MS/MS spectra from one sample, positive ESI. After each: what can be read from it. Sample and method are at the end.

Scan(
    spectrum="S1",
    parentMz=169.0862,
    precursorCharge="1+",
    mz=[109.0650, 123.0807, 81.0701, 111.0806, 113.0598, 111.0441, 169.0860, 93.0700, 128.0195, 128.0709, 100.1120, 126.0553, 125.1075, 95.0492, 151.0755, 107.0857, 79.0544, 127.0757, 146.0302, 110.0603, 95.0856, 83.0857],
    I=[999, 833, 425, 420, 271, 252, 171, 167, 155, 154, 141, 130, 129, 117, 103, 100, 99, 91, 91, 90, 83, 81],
    ann=["C7H9O+", "", "C6H9+", "C7H11O+", "C6H9O2+", "C6H7O2+", "precursor", "C7H9+", "", "", "", "", "", "C6H7O+", "C9H11O2+", "C8H11+", "C6H7+", "C7H11O2+", "", "", "C7H11+", "C6H11+"]
)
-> Ion formula C9H13O3+; adduct and structure open. (p = 1.00). tR 0.8 min.

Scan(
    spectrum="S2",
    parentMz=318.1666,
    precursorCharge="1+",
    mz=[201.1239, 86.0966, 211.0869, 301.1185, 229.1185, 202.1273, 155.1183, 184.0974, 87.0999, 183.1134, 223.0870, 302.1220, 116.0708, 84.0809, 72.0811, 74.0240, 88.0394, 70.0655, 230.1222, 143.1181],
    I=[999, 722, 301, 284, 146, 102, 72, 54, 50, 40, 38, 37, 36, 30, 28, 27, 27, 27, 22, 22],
    ann=["C9H17N2O3+", "C5H12N+", "", "", "C10H17N2O4+", "", "C8H15N2O+", "C9H14NO3+", "", "C9H15N2O2+", "", "", "", "", "", "", "", "", "", ""]
)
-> Likely formula C13H23N3O6 ([M+H]+, ion C13H24N3O6+). (p = 0.99). tR 0.7 min.
Chance of each structure for C13H23N3O6 [M+H]+: 0.16 Asp-Ile-Ala, CCC(C)C(NC(=O)C(N)CC(=O)O)C(=O)NC(C)C(=O)O; 0.09 Leu-Asp-Ala, CC(C)CC(N)C(=O)NC(CC(=O)O)C(=O)NC(C)C(=O)O; 0.07 Asp-Leu-Ala, CC(C)CC(NC(=O)C(N)CC(=O)O)C(=O)NC(C)C(=O)O; 0.04 Ile-Asp-Ala, CCC(C)C(N)C(=O)NC(CC(=O)O)C(=O)NC(C)C(=O)O; 0.64 something else

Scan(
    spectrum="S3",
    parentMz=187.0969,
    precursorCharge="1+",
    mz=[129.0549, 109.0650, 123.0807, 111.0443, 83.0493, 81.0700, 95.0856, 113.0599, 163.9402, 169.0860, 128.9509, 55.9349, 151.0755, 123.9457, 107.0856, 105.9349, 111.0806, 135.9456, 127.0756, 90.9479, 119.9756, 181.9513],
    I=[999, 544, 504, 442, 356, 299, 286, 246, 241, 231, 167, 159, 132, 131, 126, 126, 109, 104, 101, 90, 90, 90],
    ann=["C6H9O3+", "C7H9O+", "", "C6H7O2+", "C5H7O+", "C6H9+", "C7H11+", "C6H9O2+", "", "C9H13O3+", "", "", "C9H11O2+", "", "C8H11+", "", "C7H11O+", "", "C7H11O2+", "", "", ""]
)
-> Ion formula C9H15O4+; adduct and structure open. (p = 0.99). tR 0.8 min.

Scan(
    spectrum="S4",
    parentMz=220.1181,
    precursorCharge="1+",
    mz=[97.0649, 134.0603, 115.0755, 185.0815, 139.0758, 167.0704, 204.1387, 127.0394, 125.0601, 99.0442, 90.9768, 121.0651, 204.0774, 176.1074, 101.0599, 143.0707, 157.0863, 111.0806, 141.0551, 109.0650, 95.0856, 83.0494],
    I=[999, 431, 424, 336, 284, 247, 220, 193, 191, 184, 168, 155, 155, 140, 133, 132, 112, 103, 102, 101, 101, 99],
    ann=["C6H9O+", "", "C6H11O2+", "C9H13O4+", "C8H11O2+", "C9H11O3+", "", "C6H7O3+", "C7H9O2+", "C5H7O2+", "", "C8H9O+", "", "", "C5H9O2+", "C7H11O3+", "C8H13O3+", "C7H11O+", "C7H9O3+", "C7H9O+", "C7H11+", "C5H7O+"]
)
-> Ion formula C9H18NO5+; adduct and structure open. (p = 1.00). tR 0.7 min.

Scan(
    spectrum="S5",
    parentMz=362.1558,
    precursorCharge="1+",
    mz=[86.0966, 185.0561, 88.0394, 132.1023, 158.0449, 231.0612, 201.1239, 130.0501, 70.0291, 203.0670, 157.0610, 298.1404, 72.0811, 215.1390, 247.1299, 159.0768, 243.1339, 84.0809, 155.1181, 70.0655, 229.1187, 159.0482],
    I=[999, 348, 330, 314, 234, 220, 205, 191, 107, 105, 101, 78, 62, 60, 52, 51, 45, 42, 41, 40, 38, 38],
    ann=["C5H12N+", "C7H9N2O4+", "C3H6NO2+", "C6H14NO2+", "C6H8NO4+", "C8H11N2O6+", "C9H17N2O3+", "C5H8NO3+", "C3H4NO+", "C7H11N2O5+", "C6H9N2O3+", "C13H20N3O5+", "C4H10N+", "C10H19N2O3+", "C10H19N2O5+", "C6H11N2O3+", "C11H19N2O4+", "C5H10N+", "C8H15N2O+", "", "", ""]
)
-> Likely formula C14H23N3O8 ([M+H]+, ion C14H24N3O8+). (p = 0.96). tR 0.7 min.
Chance of each structure for C14H23N3O8 [M+H]+: 0.12 Asp-Asp-Ile, CCC(C)C(NC(=O)C(CC(=O)O)NC(=O)C(N)CC(=O)O)C(=O)O; 0.11 Asp-Asp-Leu, CC(C)CC(NC(=O)C(CC(=O)O)NC(=O)C(N)CC(=O)O)C(=O)O; 0.77 something else

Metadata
Organism: Mus musculus
Mass spectrometer: Q Exactive
This injection: material: feces; treatment: mono-colonized with Clostridium ramosum
Dataset: Mono-Colonized GF Reporter Mice
Keywords: Germ-free, Mouse
Repository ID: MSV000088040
